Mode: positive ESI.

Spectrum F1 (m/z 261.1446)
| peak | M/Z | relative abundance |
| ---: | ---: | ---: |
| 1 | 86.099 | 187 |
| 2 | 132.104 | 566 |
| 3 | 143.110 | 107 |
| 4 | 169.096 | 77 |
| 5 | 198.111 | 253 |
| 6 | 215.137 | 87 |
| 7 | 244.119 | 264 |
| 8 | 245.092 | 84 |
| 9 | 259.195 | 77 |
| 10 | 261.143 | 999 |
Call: Fragments: 244.119 C11H18NO5+, 215.137 C10H19N2O3+, 198.111 C10H16NO3+, 169.096 C8H13N2O2+, 132.104 C6H14NO2+. C11H21N2O5+; most likely C11H20N2O5 as [M+H]+. No structure assigned. Class: Carboxylic acids and derivatives. Confidence 0.98. Observed at 81 s.
Chance of each structure for C11H20N2O5 [M+H]+: gamma-Glu-Ile, CCC(C)C(NC(=O)CCC(N)C(=O)O)C(=O)O: 0.30; gamma-Glutamylleucine, CC(C)CC(NC(=O)CCC(N)C(=O)O)C(=O)O: 0.30; 2-[[(4S)-4-amino-4-carboxybutanoyl]amino]hexanoic acid, CCCCC(NC(=O)CCC(N)C(=O)O)C(=O)O: 0.04; other: 0.36

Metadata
Source given for the study: environmental samples
MS platform: maXis
Method: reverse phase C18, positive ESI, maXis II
Material: soil swab near human cadaver
Treatment: cadaver decomposition
Setting: semi-arid steppe facility
Title: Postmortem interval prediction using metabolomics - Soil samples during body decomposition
